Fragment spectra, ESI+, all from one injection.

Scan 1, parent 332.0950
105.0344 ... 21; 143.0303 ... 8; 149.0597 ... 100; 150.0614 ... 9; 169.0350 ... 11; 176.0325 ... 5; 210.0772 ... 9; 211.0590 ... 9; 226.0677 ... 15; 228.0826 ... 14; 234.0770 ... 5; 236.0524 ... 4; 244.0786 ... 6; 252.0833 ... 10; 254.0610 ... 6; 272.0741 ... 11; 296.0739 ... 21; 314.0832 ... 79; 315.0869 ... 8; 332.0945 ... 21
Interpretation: C11H19NNaO9+; most likely C11H19NO9 as [M+Na]+. No structure assigned. Estimated probability 0.99. tR 0.3 min.
Candidates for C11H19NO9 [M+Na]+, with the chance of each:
  N-acetylneuraminate, CC(=O)NC1C(O)CC(O)(C(=O)O)OC1C(O)C(O)CO (28%)
  Aceneuramic acid, CC(=O)NC(C(O)CC(=O)C(=O)O)C(O)C(O)C(O)CO (10%)
  CC(=O)N(O)C1C(O)CC(O)(C(=O)O)OC1CC(O)CO (8%)
  CC(=O)NC1CC(O)(C(=O)O)OC(C(O)C(O)CO)C1O (7%)
  CC(=O)NC(O)(CC(=O)C(=O)O)CC(O)C(O)C(O)CO (6%)
  none of these (41%)
Peak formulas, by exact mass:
  m/z 105.0344 C7H5O+
  m/z 149.0597 C9H9O2+
  m/z 169.0350 C4H9O7+
  m/z 210.0772 C10H12NO4+
  m/z 211.0590 C8H12NaO5+
  m/z 226.0677 C8H13NNaO5+
  m/z 244.0786 C8H15NNaO6+ loss of C3H4O3
  m/z 252.0833 C10H15NNaO5+ loss of CH4O4
  m/z 272.0741 C9H15NNaO7+ loss of C2H4O2
  m/z 314.0832 C11H17NNaO8+ loss of H2O
  m/z 332.0945 C11H19NNaO9+ precursor

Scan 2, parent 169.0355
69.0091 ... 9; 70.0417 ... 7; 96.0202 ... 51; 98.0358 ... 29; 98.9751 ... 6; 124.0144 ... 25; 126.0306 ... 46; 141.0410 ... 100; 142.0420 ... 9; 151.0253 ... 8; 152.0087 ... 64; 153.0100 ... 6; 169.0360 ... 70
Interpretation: [M+H]+ of Uric acid (C5H4N4O3); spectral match. O=c1[nH]c(=O)c2[nH]c(=O)[nH]c2[nH]1. tR 0.3 min.
Peak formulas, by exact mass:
  m/z 69.0091 C2HN2O+
  m/z 96.0202 C3H2N3O+ loss of C2H3NO2
  m/z 98.0358 C3H4N3O+ loss of C2HNO2
  m/z 124.0144 C4H2N3O2+ loss of CH3NO
  m/z 126.0306 C4H4N3O2+ loss of HNCO
  m/z 141.0410 C4H5N4O2+ loss of CO
  m/z 151.0253 C5H3N4O2+ loss of H2O
  m/z 169.0360 C5H5N4O3+ precursor

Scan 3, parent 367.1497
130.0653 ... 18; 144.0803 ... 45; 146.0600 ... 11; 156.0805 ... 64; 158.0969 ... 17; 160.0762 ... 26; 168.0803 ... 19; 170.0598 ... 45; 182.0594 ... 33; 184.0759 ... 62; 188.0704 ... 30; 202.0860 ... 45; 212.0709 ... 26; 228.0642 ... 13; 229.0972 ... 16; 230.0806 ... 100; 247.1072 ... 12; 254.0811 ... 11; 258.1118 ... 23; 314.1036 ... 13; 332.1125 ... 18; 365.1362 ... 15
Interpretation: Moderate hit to 1-beta-D-Glucopyranosyl-L-tryptophan, NC(Cc1cn(C2OC(CO)C(O)C(O)C2O)c2ccccc12)C(=O)O; C17H22N2O7 as [M+H]+. The formula is firmer than the structure. tR 0.5 min.
Peak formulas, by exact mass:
  m/z 130.0653 C9H8N+
  m/z 144.0803 C10H10N+
  m/z 146.0600 C9H8NO+
  m/z 156.0805 C11H10N+
  m/z 158.0969 C11H12N+
  m/z 160.0762 C10H10NO+
  m/z 168.0803 C12H10N+
  m/z 170.0598 C11H8NO+
  m/z 182.0594 C12H8NO+
  m/z 184.0759 C12H10NO+
  m/z 188.0704 C11H10NO2+
  m/z 202.0860 C12H12NO2+
  m/z 229.0972 C13H13N2O2+
  m/z 230.0806 C13H12NO3+
  m/z 258.1118 C15H16NO3+
  m/z 314.1036 C17H16NO5+ loss of 2 H2O + NH3
  m/z 332.1125 C17H18NO6+ loss of H2O + NH3

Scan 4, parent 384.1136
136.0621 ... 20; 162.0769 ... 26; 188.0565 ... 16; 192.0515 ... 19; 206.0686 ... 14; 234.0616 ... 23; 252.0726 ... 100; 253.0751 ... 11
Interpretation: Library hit: S-N6-succinyladenosine; C14H17N5O8; [M+H]+; c12ncnc(NC(CC(=O)O)C(=O)O)c1ncn2C1OC(CO)C(O)C1O. tR 0.7 min.
Peak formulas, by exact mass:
  m/z 206.0686 C8H8N5O2+

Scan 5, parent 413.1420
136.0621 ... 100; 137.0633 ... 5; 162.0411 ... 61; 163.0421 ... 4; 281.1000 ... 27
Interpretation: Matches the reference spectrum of N6-Threonylcarbamoyladenosine. Formula C15H20N6O8, ion [M+H]+, structure CC(O)C(NC(=O)Nc1ncnc2c1ncn2C1OC(CO)C(O)C1O)C(=O)O. tR 2.3 min.
Peak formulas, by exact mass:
  m/z 281.1000 C10H13N6O4+ from *n1cnc2c(NC(=O)NC(C(=O)O)C(C)O)ncnc21

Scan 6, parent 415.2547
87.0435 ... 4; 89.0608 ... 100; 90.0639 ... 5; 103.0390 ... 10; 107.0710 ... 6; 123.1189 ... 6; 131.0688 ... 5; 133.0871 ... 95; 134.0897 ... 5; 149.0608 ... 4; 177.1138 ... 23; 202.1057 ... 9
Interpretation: Ion formula C18H39O10+; adduct and structure open. Estimated probability 1.00. tR 3.0 min.
Peak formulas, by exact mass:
  m/z 87.0435 C4H7O2+
  m/z 89.0608 C4H9O2+
  m/z 103.0390 C4H7O3+
  m/z 107.0710 C4H11O3+
  m/z 133.0871 C6H13O3+
  m/z 149.0608 C9H9O2+
  m/z 177.1138 C8H17O4+

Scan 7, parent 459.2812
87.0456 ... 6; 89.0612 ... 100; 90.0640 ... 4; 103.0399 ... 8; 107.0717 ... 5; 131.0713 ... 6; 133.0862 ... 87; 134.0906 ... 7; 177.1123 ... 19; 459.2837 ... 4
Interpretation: decaethylene glycol, OCCOCCOCCOCCOCCOCCOCCOCCOCCOCCO; C20H42O11, [M+H]+. No standard was run. Estimated probability 0.91. tR 3.1 min.
Candidates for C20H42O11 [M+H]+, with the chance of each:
  decaethylene glycol, OCCOCCOCCOCCOCCOCCOCCOCCOCCOCCO (91%)
  none of these (9%)
Peak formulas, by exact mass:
  m/z 87.0456 C4H7O2+
  m/z 89.0612 C4H9O2+ from *CCOCCO
  m/z 103.0399 C4H7O3+
  m/z 107.0717 C4H11O3+ from *OCCOCCO
  m/z 131.0713 C6H11O3+
  m/z 133.0862 C6H13O3+ from *CCOCCOCCO
  m/z 177.1123 C8H17O4+ from *CCOCCOCCOCCO
  m/z 459.2837 C20H43O11+ precursor

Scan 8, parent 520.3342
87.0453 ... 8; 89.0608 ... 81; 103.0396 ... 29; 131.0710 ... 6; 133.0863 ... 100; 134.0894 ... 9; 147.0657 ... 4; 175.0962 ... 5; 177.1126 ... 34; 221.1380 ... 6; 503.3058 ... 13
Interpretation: undecaethylene glycol, OCCOCCOCCOCCOCCOCCOCCOCCOCCOCCOCCO; C22H46O12, [M+NH4]+. No standard was run. Estimated probability 0.94. tR 3.2 min.
Candidates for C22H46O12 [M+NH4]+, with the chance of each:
  undecaethylene glycol, OCCOCCOCCOCCOCCOCCOCCOCCOCCOCCOCCO (94%)
  none of these (6%)
Peak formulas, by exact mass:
  m/z 87.0453 C4H7O2+
  m/z 89.0608 C4H9O2+ from *CCOCCO
  m/z 103.0396 C4H7O3+
  m/z 131.0710 C6H11O3+
  m/z 133.0863 C6H13O3+ from *CCOCCOCCO
  m/z 147.0657 C6H11O4+
  m/z 175.0962 C8H15O4+
  m/z 177.1126 C8H17O4+ from *CCOCCOCCOCCO
  m/z 221.1380 C10H21O5+ from *CCOCCOCCOCCOCCO
  m/z 503.3058 C22H47O12+ loss of NH3

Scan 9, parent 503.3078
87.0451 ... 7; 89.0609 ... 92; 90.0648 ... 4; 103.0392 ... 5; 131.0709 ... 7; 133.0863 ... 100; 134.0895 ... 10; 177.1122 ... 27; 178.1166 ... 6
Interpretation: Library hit: undecaethylene glycol; C22H46O12; [M+H]+; OCCOCCOCCOCCOCCOCCOCCOCCOCCOCCOCCO. tR 3.2 min.
Peak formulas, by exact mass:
  m/z 87.0451 C4H7O2+
  m/z 89.0609 C4H9O2+ from *CCOCCO
  m/z 131.0709 C6H11O3+
  m/z 133.0863 C6H13O3+ from *CCOCCOCCO
  m/z 177.1122 C8H17O4+ from *CCOCCOCCOCCO

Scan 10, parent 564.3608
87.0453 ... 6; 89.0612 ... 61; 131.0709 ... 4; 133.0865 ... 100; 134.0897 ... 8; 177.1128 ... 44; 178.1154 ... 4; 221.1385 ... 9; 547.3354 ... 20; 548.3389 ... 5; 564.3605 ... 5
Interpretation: Level 2: dodecaethylene glycol | C24H50O13 | [M+NH4]+ | OCCOCCOCCOCCOCCOCCOCCOCCOCCOCCOCCOCCO. tR 3.3 min.
Peak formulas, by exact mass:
  m/z 87.0453 C4H7O2+
  m/z 89.0612 C4H9O2+ from *CCOCCO
  m/z 131.0709 C6H11O3+
  m/z 133.0865 C6H13O3+ from *CCOCCOCCO
  m/z 177.1128 C8H17O4+ from *CCOCCOCCOCCO
  m/z 221.1385 C10H21O5+ from *CCOCCOCCOCCOCCO
  m/z 547.3354 C24H51O13+ loss of NH3
  m/z 564.3605 C24H54NO13+ precursor

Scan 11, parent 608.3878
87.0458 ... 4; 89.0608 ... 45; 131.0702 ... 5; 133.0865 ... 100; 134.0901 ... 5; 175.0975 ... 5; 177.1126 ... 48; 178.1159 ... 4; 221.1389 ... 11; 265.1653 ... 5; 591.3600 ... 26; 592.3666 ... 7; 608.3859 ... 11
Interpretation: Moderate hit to HO-PEG13-OH, OCCOCCOCCOCCOCCOCCOCCOCCOCCOCCOCCOCCOCCO; C26H54O14 as [M+NH4]+. The formula is firmer than the structure. tR 3.4 min.
Peak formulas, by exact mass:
  m/z 89.0608 C4H9O2+
  m/z 133.0865 C6H13O3+
  m/z 177.1126 C8H17O4+
  m/z 221.1389 C10H21O5+
  m/z 265.1653 C12H25O6+
  m/z 608.3859 C26H58NO14+ precursor

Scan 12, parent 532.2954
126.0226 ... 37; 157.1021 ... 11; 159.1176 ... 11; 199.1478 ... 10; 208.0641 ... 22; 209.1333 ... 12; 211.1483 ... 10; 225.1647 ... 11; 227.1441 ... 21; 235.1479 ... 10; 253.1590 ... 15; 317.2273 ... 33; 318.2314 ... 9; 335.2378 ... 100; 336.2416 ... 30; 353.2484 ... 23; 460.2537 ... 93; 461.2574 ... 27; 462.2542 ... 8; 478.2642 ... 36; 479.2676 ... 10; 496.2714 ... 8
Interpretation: C26H46NO8S+; most likely C26H45NO8S as [M+H]+. No structure assigned. Likely class: Steroids and steroid derivatives. Estimated probability 0.98. tR 3.6 min.
Candidates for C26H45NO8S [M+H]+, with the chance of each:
  CC(CCC(=O)NCCS(=O)(=O)O)C1CCC2(O)C3C(O)CC4CC(O)CC(O)C4(C)C3CCC12C (4%)
  CC(CCC(=O)NCCS(=O)(=O)O)C1CCC2C3C(O)C(O)C4CC(O)CCC4(C)C3CC(O)C12C (in silico) (3%)
  CC(CCC(=O)NCCS(=O)(=O)O)C1CCC2C3C(O)CC4CC(O)CC(O)C4(C)C3CC(O)C12C (in silico) (3%)
  none of these (90%)
Peak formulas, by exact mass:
  m/z 126.0226 C2H8NO3S+
  m/z 157.1021 C12H13+
  m/z 159.1176 C12H15+
  m/z 199.1478 C15H19+
  m/z 208.0641 C7H14NO4S+
  m/z 209.1333 C16H17+
  m/z 211.1483 C16H19+
  m/z 225.1647 C17H21+
  m/z 227.1441 C16H19O+
  m/z 235.1479 C18H19+
  m/z 253.1590 C18H21O+
  m/z 317.2273 C24H29+
  m/z 335.2378 C24H31O+
  m/z 353.2484 C24H33O2+
  m/z 460.2537 C26H38NO4S+ loss of H8O4
  m/z 462.2542 C22H40NO7S+ loss of C4H6O
  m/z 478.2642 C26H40NO5S+ loss of 3 H2O
  m/z 496.2714 C26H42NO6S+ loss of 2 H2O

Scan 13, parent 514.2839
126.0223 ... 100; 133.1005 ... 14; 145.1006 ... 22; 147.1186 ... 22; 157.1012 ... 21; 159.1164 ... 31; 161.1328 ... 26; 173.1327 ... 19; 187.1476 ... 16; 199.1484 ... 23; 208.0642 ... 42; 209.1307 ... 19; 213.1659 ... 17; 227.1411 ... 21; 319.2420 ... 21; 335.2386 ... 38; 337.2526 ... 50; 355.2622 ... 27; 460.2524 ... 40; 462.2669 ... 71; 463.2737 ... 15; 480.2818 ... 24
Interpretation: Level 3: related to the [M+H-H2O]+ ion of taurohyocholic acid, CC(CCC(=O)NCCS(=O)(=O)O)C1CCC2C3C(O)C(O)C4CC(O)CCC4(C)C3CCC12C, with +O (+15.9949 Da). That gives C26H44NO7S+. The formula is firmer than the structure. tR 3.6 min.
Peak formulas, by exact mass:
  m/z 126.0223 C2H8NO3S+
  m/z 133.1005 C10H13+
  m/z 145.1006 C11H13+
  m/z 147.1186 C11H15+
  m/z 157.1012 C12H13+
  m/z 159.1164 C12H15+
  m/z 161.1328 C12H17+
  m/z 173.1327 C13H17+
  m/z 187.1476 C14H19+
  m/z 199.1484 C15H19+
  m/z 208.0642 C7H14NO4S+
  m/z 213.1659 C16H21+
  m/z 319.2420 C24H31+
  m/z 335.2386 C24H31O+
  m/z 337.2526 C24H33O+
  m/z 355.2622 C24H35O2+

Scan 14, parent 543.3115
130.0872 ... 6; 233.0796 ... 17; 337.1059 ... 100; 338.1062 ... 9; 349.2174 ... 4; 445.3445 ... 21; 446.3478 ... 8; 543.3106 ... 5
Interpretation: Not annotated. tR 3.7 min.

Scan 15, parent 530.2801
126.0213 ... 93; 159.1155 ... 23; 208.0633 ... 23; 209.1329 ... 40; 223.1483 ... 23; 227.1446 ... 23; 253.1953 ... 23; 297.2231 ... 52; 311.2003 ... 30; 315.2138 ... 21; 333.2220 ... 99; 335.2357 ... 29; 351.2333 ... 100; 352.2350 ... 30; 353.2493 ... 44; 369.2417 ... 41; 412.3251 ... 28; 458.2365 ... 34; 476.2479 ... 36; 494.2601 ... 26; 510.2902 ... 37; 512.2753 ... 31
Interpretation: C26H44NO8S+; most likely C26H43NO8S as [M+H]+. No structure assigned. Likely class: Steroids and steroid derivatives. Estimated probability 0.91. tR 3.8 min.
Peak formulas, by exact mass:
  m/z 126.0213 C2H8NO3S+
  m/z 208.0633 C7H14NO4S+
  m/z 209.1329 C16H17+
  m/z 223.1483 C17H19+
  m/z 227.1446 C16H19O+
  m/z 253.1953 C19H25+
  m/z 297.2231 C21H29O+
  m/z 333.2220 C24H29O+
  m/z 335.2357 C24H31O+
  m/z 351.2333 C24H31O2+
  m/z 369.2417 C24H33O3+
  m/z 458.2365 C26H36NO4S+ loss of H8O4
  m/z 476.2479 C26H38NO5S+ loss of 3 H2O
  m/z 494.2601 C26H40NO6S+ loss of 2 H2O

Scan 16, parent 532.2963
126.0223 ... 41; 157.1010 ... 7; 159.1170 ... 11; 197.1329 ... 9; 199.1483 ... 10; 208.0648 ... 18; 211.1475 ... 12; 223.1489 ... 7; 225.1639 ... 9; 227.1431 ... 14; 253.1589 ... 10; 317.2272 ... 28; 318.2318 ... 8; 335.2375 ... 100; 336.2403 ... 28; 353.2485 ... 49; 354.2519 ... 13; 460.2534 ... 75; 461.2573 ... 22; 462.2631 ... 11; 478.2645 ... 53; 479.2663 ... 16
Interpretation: C26H46NO8S+; most likely C26H45NO8S as [M+H]+. No structure assigned. Estimated probability 0.97. tR 3.8 min.
Candidates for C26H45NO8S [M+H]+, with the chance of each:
  CC(CCC(=O)NCCS(=O)(=O)O)C1CCC2C3C(O)CC4C(O)C(O)CCC4(C)C3CC(O)C12C (5%)
  CC(CCC(=O)NCCS(=O)(=O)O)C1CCC2C3C(O)C(O)C4CC(O)CCC4(C)C3CC(O)C12C (in silico) (4%)
  CC(CCC(=O)NCCS(=O)(=O)O)C1CCC2(O)C3C(O)CC4CC(O)CC(O)C4(C)C3CCC12C (4%)
  none of these (87%)
Peak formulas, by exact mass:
  m/z 126.0223 C2H8NO3S+
  m/z 157.1010 C12H13+
  m/z 159.1170 C12H15+
  m/z 197.1329 C15H17+
  m/z 199.1483 C15H19+
  m/z 208.0648 C7H14NO4S+
  m/z 211.1475 C16H19+
  m/z 223.1489 C17H19+
  m/z 225.1639 C17H21+
  m/z 227.1431 C16H19O+
  m/z 253.1589 C18H21O+
  m/z 317.2272 C24H29+
  m/z 335.2375 C24H31O+
  m/z 353.2485 C24H33O2+
  m/z 460.2534 C26H38NO4S+ loss of H8O4
  m/z 478.2645 C26H40NO5S+ loss of 3 H2O

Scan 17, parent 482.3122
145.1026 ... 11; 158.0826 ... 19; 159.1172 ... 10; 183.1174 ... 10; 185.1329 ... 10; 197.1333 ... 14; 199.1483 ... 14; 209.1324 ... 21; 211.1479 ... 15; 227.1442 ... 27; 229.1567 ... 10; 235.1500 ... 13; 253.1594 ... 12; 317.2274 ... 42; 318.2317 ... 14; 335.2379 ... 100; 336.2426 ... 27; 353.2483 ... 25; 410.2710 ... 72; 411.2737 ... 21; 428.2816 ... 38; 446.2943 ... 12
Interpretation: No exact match. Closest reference: 3alpha,6beta,7beta,12alpha-Tetrahydroxy-5beta-cholan-24-oic Acid, CC(CCC(=O)O)C1CCC2C3C(O)C(O)C4CC(O)CCC4(C)C3CC(O)C12C ([M+H]+ 425.2898), shifted by +57.0215 (+C2H3NO). Formula C26H43NO7, [M+H]+. Treat the relationship as a lead only. tR 3.9 min.
Peak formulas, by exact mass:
  m/z 145.1026 C11H13+
  m/z 159.1172 C12H15+
  m/z 183.1174 C14H15+
  m/z 185.1329 C14H17+
  m/z 197.1333 C15H17+
  m/z 199.1483 C15H19+
  m/z 209.1324 C16H17+
  m/z 211.1479 C16H19+
  m/z 227.1442 C16H19O+
  m/z 235.1500 C18H19+
  m/z 253.1594 C18H21O+
  m/z 317.2274 C24H29+
  m/z 335.2379 C24H31O+
  m/z 353.2483 C24H33O2+
  m/z 410.2710 C26H36NO3+ loss of H8O4
  m/z 428.2816 C26H38NO4+ loss of 3 H2O

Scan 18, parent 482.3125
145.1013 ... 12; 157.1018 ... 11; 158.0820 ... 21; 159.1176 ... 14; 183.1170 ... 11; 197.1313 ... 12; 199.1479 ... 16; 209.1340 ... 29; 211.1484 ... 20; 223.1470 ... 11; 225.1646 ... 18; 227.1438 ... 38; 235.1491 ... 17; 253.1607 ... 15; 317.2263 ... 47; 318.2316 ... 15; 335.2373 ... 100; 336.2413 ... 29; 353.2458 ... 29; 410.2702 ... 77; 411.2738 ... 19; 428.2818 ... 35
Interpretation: C26H44NO7+; most likely C26H43NO7 as [M+H]+. No structure assigned. Estimated probability 0.98. tR 3.9 min.
Candidates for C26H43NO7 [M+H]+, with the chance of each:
  CC(CCC(=O)NCC(=O)O)C1CCC2C3C(O)CC4C(O)C(O)CCC4(C)C3CC(O)C12C (6%)
  CC(CCC(=O)NCC(=O)O)C1CCC2C3C(O)C(O)C4CC(O)CCC4(C)C3CC(O)C12C (in silico) (5%)
  CC(CCC(=O)NCC(=O)O)C1CCC2C3C(O)CC4CC(O)CC(O)C4(C)C3CC(O)C12C (in silico) (3%)
  none of these (86%)
Peak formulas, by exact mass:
  m/z 145.1013 C11H13+
  m/z 157.1018 C12H13+
  m/z 158.0820 C7H12NO3+
  m/z 159.1176 C12H15+
  m/z 183.1170 C14H15+
  m/z 199.1479 C15H19+
  m/z 209.1340 C16H17+
  m/z 211.1484 C16H19+
  m/z 225.1646 C17H21+
  m/z 227.1438 C16H19O+
  m/z 235.1491 C18H19+
  m/z 253.1607 C18H21O+
  m/z 317.2263 C24H29+
  m/z 335.2373 C24H31O+
  m/z 353.2458 C24H33O2+
  m/z 410.2702 C26H36NO3+ loss of H8O4
  m/z 428.2818 C26H38NO4+ loss of 3 H2O

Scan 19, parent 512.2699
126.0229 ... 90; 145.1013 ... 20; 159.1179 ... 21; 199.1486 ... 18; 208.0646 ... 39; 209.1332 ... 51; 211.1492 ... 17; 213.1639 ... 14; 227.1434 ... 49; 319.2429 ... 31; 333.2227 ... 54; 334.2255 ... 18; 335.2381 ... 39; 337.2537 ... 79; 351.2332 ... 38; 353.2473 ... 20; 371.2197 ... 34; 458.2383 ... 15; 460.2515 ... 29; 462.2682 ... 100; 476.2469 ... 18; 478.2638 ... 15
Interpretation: Level 3: related to the [M+H-H2O]+ ion of Taurocholic acid, CC(CCC(=O)NCCS(=O)(=O)O)C1CCC2C3C(O)CC4CC(O)CCC4(C)C3CC(O)C12C, with +O -H2 (+13.9793 Da). That gives C26H42NO7S+. Treat the relationship as a lead only. tR 4.0 min.
Peak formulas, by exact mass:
  m/z 126.0229 C2H8NO3S+
  m/z 145.1013 C11H13+
  m/z 159.1179 C12H15+
  m/z 199.1486 C15H19+
  m/z 208.0646 C7H14NO4S+
  m/z 209.1332 C16H17+
  m/z 211.1492 C16H19+
  m/z 213.1639 C16H21+
  m/z 227.1434 C16H19O+
  m/z 319.2429 C24H31+
  m/z 333.2227 C24H29O+
  m/z 337.2537 C24H33O+
  m/z 351.2332 C24H31O2+
  m/z 476.2469 C26H38NO5S+ loss of 2 H2O

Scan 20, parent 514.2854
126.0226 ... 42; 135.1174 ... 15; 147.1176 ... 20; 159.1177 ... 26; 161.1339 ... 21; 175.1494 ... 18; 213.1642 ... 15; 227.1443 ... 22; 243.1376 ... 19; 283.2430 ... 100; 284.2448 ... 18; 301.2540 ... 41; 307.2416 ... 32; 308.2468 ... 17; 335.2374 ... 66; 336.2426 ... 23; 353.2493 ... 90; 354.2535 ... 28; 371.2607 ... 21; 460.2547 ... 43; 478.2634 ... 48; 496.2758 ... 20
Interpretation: Ion formula probably C26H44NO7S+. Estimated probability 0.54. tR 4.1 min.
Peak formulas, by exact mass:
  m/z 126.0226 C2H8NO3S+
  m/z 135.1174 C10H15+
  m/z 147.1176 C11H15+
  m/z 159.1177 C12H15+
  m/z 161.1339 C12H17+
  m/z 175.1494 C13H19+
  m/z 213.1642 C16H21+
  m/z 227.1443 C16H19O+
  m/z 243.1376 C16H19O2+
  m/z 283.2430 C21H31+
  m/z 301.2540 C21H33O+
  m/z 307.2416 C23H31+
  m/z 308.2468 C15H34NO5+
  m/z 335.2374 C24H31O+
  m/z 460.2547 C26H38NO4S+ loss of 3 H2O
  m/z 478.2634 C26H40NO5S+ loss of 2 H2O
  m/z 496.2758 C26H42NO6S+ loss of H2O

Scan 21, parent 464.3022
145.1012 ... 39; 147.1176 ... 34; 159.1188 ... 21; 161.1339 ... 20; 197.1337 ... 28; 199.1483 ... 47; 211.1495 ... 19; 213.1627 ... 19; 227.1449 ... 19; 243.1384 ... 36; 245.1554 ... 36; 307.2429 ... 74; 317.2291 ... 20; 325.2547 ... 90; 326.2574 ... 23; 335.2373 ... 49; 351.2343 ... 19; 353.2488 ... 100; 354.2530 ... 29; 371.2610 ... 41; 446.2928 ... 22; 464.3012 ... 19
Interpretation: C26H42NO6+; most likely C26H41NO6 as [M+H]+. No structure assigned. Estimated probability 0.97. tR 4.2 min.
Candidates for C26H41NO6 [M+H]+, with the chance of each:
  CC(CCC(=O)NCC(=O)O)C1CCC2C3C(O)CC4CC(O)CCC4(C)C3CC(=O)C12C (in silico) (17%)
  none of these (83%)
Peak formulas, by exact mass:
  m/z 145.1012 C11H13+
  m/z 147.1176 C11H15+
  m/z 161.1339 C12H17+
  m/z 197.1337 C15H17+
  m/z 199.1483 C15H19+
  m/z 211.1495 C16H19+
  m/z 227.1449 C16H19O+
  m/z 243.1384 C16H19O2+
  m/z 245.1554 C16H21O2+
  m/z 307.2429 C23H31+
  m/z 317.2291 C24H29+
  m/z 325.2547 C23H33O+
  m/z 335.2373 C24H31O+
  m/z 351.2343 C24H31O2+
  m/z 353.2488 C24H33O2+
  m/z 371.2610 C24H35O3+ loss of C2H7NO3
  m/z 446.2928 C26H40NO5+ loss of H2O
  m/z 464.3012 C26H42NO6+ precursor

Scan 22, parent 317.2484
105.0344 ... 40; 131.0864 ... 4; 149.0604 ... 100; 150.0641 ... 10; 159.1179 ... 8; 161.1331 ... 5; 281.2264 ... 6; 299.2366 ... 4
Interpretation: Ion formula C21H33O2+; adduct and structure open. Estimated probability 0.97. tR 4.2 min.
Peak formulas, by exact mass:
  m/z 105.0344 C7H5O+
  m/z 131.0864 C10H11+
  m/z 149.0604 C9H9O2+
  m/z 159.1179 C12H15+
  m/z 161.1331 C12H17+
  m/z 281.2264 C21H29+ loss of 2 H2O
  m/z 299.2366 C21H31O+ loss of H2O

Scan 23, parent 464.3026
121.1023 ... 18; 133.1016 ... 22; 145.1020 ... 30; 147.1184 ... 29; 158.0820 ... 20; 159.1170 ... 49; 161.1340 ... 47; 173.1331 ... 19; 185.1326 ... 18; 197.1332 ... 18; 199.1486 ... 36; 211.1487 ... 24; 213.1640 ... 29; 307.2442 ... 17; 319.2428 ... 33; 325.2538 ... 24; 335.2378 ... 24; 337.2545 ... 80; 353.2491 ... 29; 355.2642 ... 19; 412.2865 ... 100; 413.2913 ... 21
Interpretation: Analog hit: glycohyocholic acid | CC(CCC(=O)NCC(=O)O)C1CCC2C3C(O)C(O)C4CC(O)CCC4(C)C3CCC12C | [M+H-H2O]+ | delta +15.9949 | +O. That gives C26H42NO6+. The formula is firmer than the structure. tR 4.2 min.
Peak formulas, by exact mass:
  m/z 133.1016 C10H13+
  m/z 145.1020 C11H13+
  m/z 147.1184 C11H15+
  m/z 158.0820 C7H12NO3+
  m/z 159.1170 C12H15+
  m/z 161.1340 C12H17+
  m/z 173.1331 C13H17+
  m/z 185.1326 C14H17+
  m/z 197.1332 C15H17+
  m/z 199.1486 C15H19+
  m/z 211.1487 C16H19+
  m/z 213.1640 C16H21+
  m/z 319.2428 C24H31+
  m/z 325.2538 C23H33O+
  m/z 335.2378 C24H31O+
  m/z 337.2545 C24H33O+
  m/z 353.2491 C24H33O2+
  m/z 355.2642 C24H35O2+

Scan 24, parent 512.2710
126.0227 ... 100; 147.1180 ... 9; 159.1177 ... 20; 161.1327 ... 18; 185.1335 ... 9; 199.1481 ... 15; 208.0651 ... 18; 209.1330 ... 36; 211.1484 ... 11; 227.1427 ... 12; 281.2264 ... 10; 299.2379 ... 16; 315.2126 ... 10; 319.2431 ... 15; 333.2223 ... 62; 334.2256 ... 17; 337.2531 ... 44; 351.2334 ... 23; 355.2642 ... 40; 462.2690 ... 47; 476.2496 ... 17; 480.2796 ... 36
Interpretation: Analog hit: taurohyocholic acid | CC(CCC(=O)NCCS(=O)(=O)O)C1CCC2C3C(O)C(O)C4CC(O)CCC4(C)C3CCC12C | [M+H-H2O]+ | delta +13.9793 | +O -H2. Ion formula C26H42NO7S+. Suggests CH2 oxidized to a carbonyl. The link is tentative. tR 4.2 min.
Peak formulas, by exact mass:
  m/z 126.0227 C2H8NO3S+
  m/z 147.1180 C11H15+
  m/z 159.1177 C12H15+
  m/z 161.1327 C12H17+
  m/z 185.1335 C14H17+
  m/z 199.1481 C15H19+
  m/z 208.0651 C7H14NO4S+
  m/z 209.1330 C16H17+
  m/z 211.1484 C16H19+
  m/z 227.1427 C16H19O+
  m/z 319.2431 C24H31+
  m/z 333.2223 C24H29O+
  m/z 337.2531 C24H33O+
  m/z 351.2334 C24H31O2+
  m/z 355.2642 C24H35O2+
  m/z 476.2496 C26H38NO5S+ loss of 2 H2O

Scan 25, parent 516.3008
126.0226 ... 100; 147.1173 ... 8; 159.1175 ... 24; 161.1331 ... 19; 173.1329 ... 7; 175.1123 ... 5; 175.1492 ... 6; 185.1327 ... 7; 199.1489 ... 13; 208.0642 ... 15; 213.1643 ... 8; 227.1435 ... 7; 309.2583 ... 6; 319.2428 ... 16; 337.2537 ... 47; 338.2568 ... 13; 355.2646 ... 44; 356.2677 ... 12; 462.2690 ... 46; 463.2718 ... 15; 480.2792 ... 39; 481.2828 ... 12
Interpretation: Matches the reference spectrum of taurohyocholic acid. Formula C26H45NO7S, ion [M+H]+, structure CC(CCC(=O)NCCS(=O)(=O)O)C1CCC2C3C(O)C(O)C4CC(O)CCC4(C)C3CCC12C. tR 4.2 min.
Peak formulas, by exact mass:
  m/z 126.0226 C2H8NO3S+
  m/z 147.1173 C11H15+
  m/z 159.1175 C12H15+
  m/z 161.1331 C12H17+
  m/z 173.1329 C13H17+
  m/z 175.1123 C12H15O+
  m/z 175.1492 C13H19+
  m/z 185.1327 C14H17+
  m/z 199.1489 C15H19+
  m/z 208.0642 C7H14NO4S+ from *C(C)CCC(=O)NCCS(=O)(=O)O
  m/z 213.1643 C16H21+
  m/z 227.1435 C16H19O+
  m/z 309.2583 C23H33+
  m/z 319.2428 C24H31+
  m/z 337.2537 C24H33O+
  m/z 355.2646 C24H35O2+
  m/z 462.2690 C26H40NO4S+ loss of 3 H2O
  m/z 480.2792 C26H42NO5S+ loss of 2 H2O

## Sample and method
Species: Homo sapiens
MS platform: maXis
Preparation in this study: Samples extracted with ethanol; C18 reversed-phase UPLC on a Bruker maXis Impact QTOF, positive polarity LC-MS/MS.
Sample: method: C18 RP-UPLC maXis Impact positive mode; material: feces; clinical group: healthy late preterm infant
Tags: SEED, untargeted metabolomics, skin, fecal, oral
